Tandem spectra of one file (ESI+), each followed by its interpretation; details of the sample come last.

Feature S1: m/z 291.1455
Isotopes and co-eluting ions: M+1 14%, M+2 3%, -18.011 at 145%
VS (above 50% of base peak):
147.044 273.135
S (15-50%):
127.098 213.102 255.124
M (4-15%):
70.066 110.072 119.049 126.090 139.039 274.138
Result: Best ion formula, uncertain: C14H19N4O3+. RT = 5.2 min CE 40.
Assigned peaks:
- m/z 273.135 C14H17N4O2+
- m/z 255.124 C14H15N4O+
- m/z 213.102 C13H13N2O+
- m/z 147.044 C9H7O2+
- m/z 139.039 C7H7O3+
- m/z 127.098 C5H11N4+
- m/z 119.049 C8H7O+
- m/z 110.072 C5H8N3+
- m/z 70.066 C4H8N+

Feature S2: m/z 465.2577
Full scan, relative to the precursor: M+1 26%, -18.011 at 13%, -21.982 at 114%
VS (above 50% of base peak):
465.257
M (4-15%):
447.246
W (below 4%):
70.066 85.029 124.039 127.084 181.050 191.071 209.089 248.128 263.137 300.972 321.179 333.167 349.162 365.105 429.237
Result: C22H38N2NaO7+ fits the precursor and fragments; [M+Na]+ of C22H38N2O7. Structure not assigned. RT = 5.2 min CE 40.
Assigned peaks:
- m/z 465.257 C22H38N2NaO7+ (precursor)
- m/z 447.246 C22H36N2NaO6+
- m/z 349.162 C17H26NaO6+
- m/z 321.179 C15H26N2NaO4+
- m/z 263.137 C12H20N2NaO3+
- m/z 248.128 C14H18NO3+
- m/z 209.089 C8H14N2NaO3+
- m/z 191.071 C11H11O3+
- m/z 181.050 C9H9O4+
- m/z 127.084 C4H12N2NaO+
- m/z 124.039 C6H6NO2+
- m/z 85.029 C4H5O2+
- m/z 70.066 C4H8N+

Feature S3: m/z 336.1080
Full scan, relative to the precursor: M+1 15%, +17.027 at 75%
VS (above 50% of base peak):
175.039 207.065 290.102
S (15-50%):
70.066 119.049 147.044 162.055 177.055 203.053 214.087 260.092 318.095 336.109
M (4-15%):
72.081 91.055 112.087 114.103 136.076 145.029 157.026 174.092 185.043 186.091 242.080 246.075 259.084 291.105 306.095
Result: Composition C16H18NO7+; not identified further. RT = 5.2 min CE 40.
Assigned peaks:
- m/z 336.109 C16H18NO7+ (precursor)
- m/z 290.102 C15H16NO5+
- m/z 260.092 C14H14NO4+
- m/z 259.084 C14H13NO4+•
- m/z 214.087 C13H12NO2+
- m/z 207.065 C11H11O4+
- m/z 186.091 C12H12NO+
- m/z 177.055 C10H9O3+
- m/z 175.039 C10H7O3+
- m/z 174.092 C11H12NO+
- m/z 162.055 C9H8NO2+
- m/z 147.044 C9H7O2+
- m/z 145.029 C9H5O2+
- m/z 136.076 C8H10NO+
- m/z 119.049 C8H7O+
- m/z 91.055 C7H7+
- m/z 72.081 C4H10N+
- m/z 70.066 C4H8N+

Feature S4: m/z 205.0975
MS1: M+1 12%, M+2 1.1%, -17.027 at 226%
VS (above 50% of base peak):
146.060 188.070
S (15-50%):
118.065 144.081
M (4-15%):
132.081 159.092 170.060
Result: [M+H]+, C11H12N2O2, NC(Cc1c[nH]c2ccccc12)C(=O)O, Tryptophan [level 2] Alternative with the same formula: O=C(O)CNCc1c[nH]c2ccccc12. Class: Indoles and derivatives. RT = 5.2 min CE 40.
Assigned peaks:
- m/z 188.070 C11H10NO2+
- m/z 170.060 C11H8NO+
- m/z 159.092 C10H11N2+
- m/z 146.060 C9H8NO+
- m/z 144.081 C10H10N+
- m/z 132.081 C9H10N+
- m/z 118.065 C8H8N+

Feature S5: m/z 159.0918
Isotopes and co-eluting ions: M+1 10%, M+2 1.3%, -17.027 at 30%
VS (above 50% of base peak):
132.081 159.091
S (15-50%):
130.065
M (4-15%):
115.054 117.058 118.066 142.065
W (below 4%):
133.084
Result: Composition C10H11N2+; not identified further. RT = 5.2 min CE 40.
Assigned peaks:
- m/z 159.091 C10H11N2+ (precursor)
- m/z 142.065 C10H8N+
- m/z 132.081 C9H10N+
- m/z 130.065 C9H8N+
- m/z 118.066 C8H8N+
- m/z 115.054 C9H7+

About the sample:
Organism or sample type: Triticum aestivum
MS platform: Thermo Q Exactive HF-X Orbitrap
This injection: strain: Zhoumai 22; material: grain; extract: 80% methanol; method: positive polarity, C18; chromatography: Reversed phase; Thermo Hypersil GOLD C18 (100 x 2.1mm, 1.9um); cultivar: ZM22
Project: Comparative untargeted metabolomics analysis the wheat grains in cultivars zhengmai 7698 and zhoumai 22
